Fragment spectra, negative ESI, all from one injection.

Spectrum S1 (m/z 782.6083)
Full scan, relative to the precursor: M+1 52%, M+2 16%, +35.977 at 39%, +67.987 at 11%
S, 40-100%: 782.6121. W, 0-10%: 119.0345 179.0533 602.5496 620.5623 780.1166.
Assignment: Composition C45H84NO9-; not identified further. Confidence 0.98. tR 1.8 min. CE 30.
Assigned peaks: 782.6121 C45H84NO9- (precursor); 620.5623 C39H74NO4-; 602.5496 C39H72NO3-; 119.0345 C4H7O4-

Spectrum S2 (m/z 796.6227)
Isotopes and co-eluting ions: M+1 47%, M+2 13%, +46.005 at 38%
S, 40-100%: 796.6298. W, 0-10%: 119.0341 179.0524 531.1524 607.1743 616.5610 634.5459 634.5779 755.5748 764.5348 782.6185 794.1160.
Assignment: Ion C46H86NO9-, likely [M-H]- of C46H87NO9; structure open. Confidence 0.97. tR 1.8 min. CE 30.
Assigned peaks: 796.6298 C46H86NO9- (precursor); 782.6185 C45H84NO9-; 634.5779 C40H76NO4-; 634.5459 C39H72NO5-; 616.5610 C40H74NO3-; 119.0341 C4H7O4-

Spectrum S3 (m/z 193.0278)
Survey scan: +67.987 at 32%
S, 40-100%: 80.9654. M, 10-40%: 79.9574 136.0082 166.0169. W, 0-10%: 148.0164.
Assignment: Ion C5H9N2O4S-, likely [M-H]- of C5H10N2O4S; structure open. Confidence 0.99. tR 1.9 min. CE 30.
Assigned peaks: 166.0169 C4H8NO4S-; 136.0082 C3H6NO3S-; 80.9654 HO3S-

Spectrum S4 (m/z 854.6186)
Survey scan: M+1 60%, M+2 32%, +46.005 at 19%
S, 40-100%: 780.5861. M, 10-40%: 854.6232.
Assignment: Ion C48H89NO9P-, likely [M+CH3COO]- of C46H86NO7P; structure open. Confidence 0.94. tR 1.9 min. CE 30.
Assigned peaks: 854.6232 C48H89NO9P- (precursor); 780.5861 C45H83NO7P-

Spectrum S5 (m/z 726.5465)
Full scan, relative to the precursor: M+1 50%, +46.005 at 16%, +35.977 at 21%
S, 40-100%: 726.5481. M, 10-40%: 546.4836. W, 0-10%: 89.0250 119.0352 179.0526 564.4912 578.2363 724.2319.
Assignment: [M-H]- of HexCer 35:2;O3, C41H77NO9. Confidence 0.92. tR 1.9 min. CE 30.
Assigned peaks: 726.5481 C41H76NO9- (precursor); 546.4836 C35H64NO3-; 119.0352 C4H7O4-; 89.0250 C3H5O3-

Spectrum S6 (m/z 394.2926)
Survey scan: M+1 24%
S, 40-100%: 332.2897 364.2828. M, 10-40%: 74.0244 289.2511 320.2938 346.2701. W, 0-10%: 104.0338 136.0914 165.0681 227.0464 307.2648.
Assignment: Ion C23H40NO4-, likely [M-H]- of C23H41NO4; structure open. Likely class: Carboxylic acids and derivatives. Confidence 0.95. tR 1.9 min. CE 30.
Assigned peaks: 364.2828 C22H38NO3-; 320.2938 C21H38NO-; 289.2511 C20H33O-; 104.0338 C3H6NO3-; 74.0244 C2H4NO2-

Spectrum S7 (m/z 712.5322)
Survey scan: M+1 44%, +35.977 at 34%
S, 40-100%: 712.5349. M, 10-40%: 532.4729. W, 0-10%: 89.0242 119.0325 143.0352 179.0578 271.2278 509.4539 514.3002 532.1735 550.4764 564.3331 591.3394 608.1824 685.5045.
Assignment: Ion C40H74NO9-, likely [M-H]- of C40H75NO9; structure open. Likely class: Sphingolipids. Confidence 0.95. tR 1.9 min. CE 30.
Assigned peaks: 712.5349 C40H74NO9- (precursor); 532.4729 C34H62NO3-; 514.3002 C26H44NO9-; 509.4539 C32H61O4-; 271.2278 C16H31O3-; 143.0352 C6H7O4-; 89.0242 C3H5O3-

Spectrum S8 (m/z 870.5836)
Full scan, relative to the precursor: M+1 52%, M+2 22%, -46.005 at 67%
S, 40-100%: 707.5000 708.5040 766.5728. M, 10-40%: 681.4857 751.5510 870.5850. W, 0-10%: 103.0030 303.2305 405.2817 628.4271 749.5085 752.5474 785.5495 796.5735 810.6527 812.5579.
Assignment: Composition C47H85NO11P-; not identified further. Another ion of the same compound would help confirm this. Confidence 0.96. tR 1.9 min. CE 30.
Assigned peaks: 870.5850 C47H85NO11P- (precursor); 766.5728 C44H81NO7P-; 751.5510 C40H80O10P-; 707.5000 C41H72O7P-; 303.2305 C20H31O2-; 103.0030 C3H3O4-

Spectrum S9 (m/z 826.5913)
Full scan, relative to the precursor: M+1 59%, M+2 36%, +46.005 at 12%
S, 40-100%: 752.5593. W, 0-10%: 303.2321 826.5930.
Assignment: Composition C46H85NO9P-; not identified further. Confidence 0.99. tR 1.9 min. CE 30.
Assigned peaks: 826.5930 C46H85NO9P- (precursor); 303.2321 C20H31O2-

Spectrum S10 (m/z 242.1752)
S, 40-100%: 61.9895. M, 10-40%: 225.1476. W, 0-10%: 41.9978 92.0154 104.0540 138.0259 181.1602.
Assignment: Composition C13H24NO3-; not identified further. Confidence 0.98. tR 2.0 min. CE 30.
Assigned peaks: 225.1476 C13H21O3-; 181.1602 C12H21O-

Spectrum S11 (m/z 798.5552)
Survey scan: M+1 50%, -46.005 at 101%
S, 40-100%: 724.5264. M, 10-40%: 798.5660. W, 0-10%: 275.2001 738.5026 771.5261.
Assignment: Composition C44H81NO9P-; not identified further. Confidence 0.97. tR 2.0 min. CE 30.
Assigned peaks: 798.5660 C44H81NO9P- (precursor); 724.5264 C41H75NO7P-

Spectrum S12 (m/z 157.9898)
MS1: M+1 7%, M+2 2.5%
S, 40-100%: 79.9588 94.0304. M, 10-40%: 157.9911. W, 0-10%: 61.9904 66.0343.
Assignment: Ion C5H4NO3S-, likely [M-H]- of C5H5NO3S; structure open. Likely class: Pyridines and derivatives. Confidence 0.99. tR 2.0 min. CE 30.
Assigned peaks: 157.9911 C5H4NO3S- (precursor); 94.0304 C5H4NO-; 66.0343 C4H4N-
Possible structures for C5H5NO3S [M-H]- (probability): pyridine-3-sulfonic acid, O=S(=O)(O)c1cccnc1, p=21%; pyridine-2-sulfonic acid, O=S(=O)(O)c1ccccn1, p=6%; pyridine-4-sulfonic acid, O=S(=O)(O)c1ccncc1, p=5%; other, p=68%

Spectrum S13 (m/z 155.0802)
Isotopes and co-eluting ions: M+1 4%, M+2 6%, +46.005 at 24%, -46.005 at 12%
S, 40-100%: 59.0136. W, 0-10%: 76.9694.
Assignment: Composition C7H11N2O2-; not identified further. Confidence 0.97. tR 2.1 min. CE 30.
Assigned peaks: 59.0136 C2H3O2-

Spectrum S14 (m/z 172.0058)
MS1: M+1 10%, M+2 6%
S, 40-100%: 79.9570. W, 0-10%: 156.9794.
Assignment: Ion C6H6NO3S-, likely [M-H]- of C6H7NO3S; structure open. Confidence 0.98. tR 2.1 min. CE 30.
Possible structures for C6H7NO3S [M-H]- (probability): Metanilic acid, Nc1cccc(S(=O)(=O)O)c1, p=31%; Sulfanilic acid, Nc1ccc(S(=O)(=O)O)cc1, p=17%; Aniline-2-sulfonic acid, Nc1ccccc1S(=O)(=O)O, p=11%; 7-azabicyclo[2.2.1]hepta-2,5-diene-2-sulfonic acid, O=S(=O)(O)C1=CC2C=CC1N2, p=3%; other, p=38%

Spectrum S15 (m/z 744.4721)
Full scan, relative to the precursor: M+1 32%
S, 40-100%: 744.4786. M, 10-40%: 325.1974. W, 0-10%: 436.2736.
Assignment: Ion C39H71NO10P-, likely [M-H]- of C39H72NO10P; structure open. Likely class: Glycerophospholipids. Confidence 0.92. tR 2.1 min. CE 30.
Assigned peaks: 744.4786 C39H71NO10P- (precursor); 325.1974 C25H25-
Possible structures for C39H72NO10P [M-H]- (probability): CCCCCCCCCCCCCCC=COCC(COP(=O)(O)OCCN)OC(=O)CC=CCC1C(O)CC(O)C1C=CC(O)CCCCC, p=39%; CCCCCCCCCCCCCCC=COC(COC(=O)CC=CCC1C(O)CC(O)C1C=CC(O)CCCCC)COP(=O)(O)OCCN, p=37%; other, p=24%

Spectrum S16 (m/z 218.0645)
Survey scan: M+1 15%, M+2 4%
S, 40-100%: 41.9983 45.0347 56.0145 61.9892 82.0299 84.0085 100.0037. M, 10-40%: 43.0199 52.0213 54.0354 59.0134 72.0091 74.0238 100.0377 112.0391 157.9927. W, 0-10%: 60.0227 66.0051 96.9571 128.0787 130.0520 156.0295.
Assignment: Composition C8H12NO6-; not identified further. Likely class: Carboxylic acids and derivatives. Confidence 0.96. tR 2.2 min. CE 30.
Assigned peaks: 156.0295 C6H6NO4-; 130.0520 C5H8NO3-; 112.0391 C5H6NO2-; 100.0037 C3H2NO3-; 84.0085 C3H2NO2-; 82.0299 C4H4NO-; 74.0238 C2H4NO2-; 72.0091 C2H2NO2-; 59.0134 C2H3O2-; 56.0145 C2H2NO-; 54.0354 C3H4N-; 45.0347 C2H5O-; 43.0199 C2H3O-; 41.9983 CNO-

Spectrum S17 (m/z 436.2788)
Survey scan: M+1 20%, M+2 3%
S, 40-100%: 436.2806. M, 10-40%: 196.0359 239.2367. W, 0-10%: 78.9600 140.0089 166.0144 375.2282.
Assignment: Composition C21H43NO6P-; not identified further. Likely class: Glycerophospholipids. Confidence 1.00. tR 2.2 min. CE 30.
Assigned peaks: 436.2806 C21H43NO6P- (precursor); 375.2282 C19H36O5P-; 239.2367 C16H31O-; 196.0359 C5H11NO5P-; 78.9600 O3P-

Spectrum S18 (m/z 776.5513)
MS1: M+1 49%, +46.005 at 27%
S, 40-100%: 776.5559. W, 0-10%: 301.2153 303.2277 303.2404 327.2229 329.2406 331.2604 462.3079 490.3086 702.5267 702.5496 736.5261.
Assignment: Ion C45H79NO7P-, likely [M-H]- of C45H80NO7P; structure open. Likely class: Glycerophospholipids. Confidence 0.91. tR 2.3 min. CE 30.
Assigned peaks: 776.5559 C45H79NO7P- (precursor); 736.5261 C42H75NO7P-; 490.3086 C28H45NO4P-; 331.2604 C22H35O2-; 301.2153 C20H29O2-

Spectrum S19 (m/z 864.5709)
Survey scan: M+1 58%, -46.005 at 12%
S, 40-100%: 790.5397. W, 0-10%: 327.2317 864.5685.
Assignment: Composition C48H83NO10P-; not identified further. Likely class: Glycerophospholipids. Confidence 0.97. tR 2.3 min. CE 30.

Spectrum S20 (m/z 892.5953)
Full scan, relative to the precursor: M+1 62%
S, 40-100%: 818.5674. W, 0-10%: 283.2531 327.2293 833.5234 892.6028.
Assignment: [M+CH3COO]- of PC 40:6, C48H84NO8P. Confidence 0.91. tR 2.3 min. CE 30.
Assigned peaks: 892.6028 C50H87NO10P- (precursor); 818.5674 C47H81NO8P-

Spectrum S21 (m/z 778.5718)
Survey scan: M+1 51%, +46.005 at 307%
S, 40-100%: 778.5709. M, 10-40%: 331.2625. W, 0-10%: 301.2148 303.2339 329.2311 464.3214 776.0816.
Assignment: [M-H]- of PE O-40:5, C45H82NO7P. Confidence 0.95. tR 2.3 min. CE 30.
Assigned peaks: 778.5709 C45H81NO7P- (precursor); 331.2625 C22H35O2-; 303.2339 C20H31O2-; 301.2148 C20H29O2-

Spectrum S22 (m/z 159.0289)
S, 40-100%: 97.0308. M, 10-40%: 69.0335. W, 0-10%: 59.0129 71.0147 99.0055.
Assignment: Ion C6H7O5-, likely [M-H]- of C6H8O5; structure open. Confidence 0.99. tR 2.3 min. CE 30.
Assigned peaks: 97.0308 C5H5O2-; 71.0147 C3H3O2-; 69.0335 C4H5O-; 59.0129 C2H3O2-
Possible structures for C6H8O5 [M-H]- (probability): 2-(3-hydroxy-5-oxooxolan-2-yl)acetic acid, O=C(O)CC1OC(=O)CC1O, p=10%; other, p=90%

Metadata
Mass spectrometer: ABI Sciex 6600 TripleTOF
Study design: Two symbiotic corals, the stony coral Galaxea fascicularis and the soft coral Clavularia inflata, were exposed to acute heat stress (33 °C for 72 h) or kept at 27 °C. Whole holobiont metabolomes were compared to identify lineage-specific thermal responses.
Preparation in this study: Frozen holobiont ground, extracted with methanol/acetonitrile/water (2:2:1), dried, reconstituted in acetonitrile/water; HILIC (BEH Amide) LC-MS/MS on TripleTOF 6600, IDA, positive and negative modes.
Run type: pooled QC
Method: HILIC, negative mode
Sample metadata: chromatography: HILIC; ACQUITY UPLC BEH Amide (100 x 2.1mm,1.7um); sample source: holobiont
Study: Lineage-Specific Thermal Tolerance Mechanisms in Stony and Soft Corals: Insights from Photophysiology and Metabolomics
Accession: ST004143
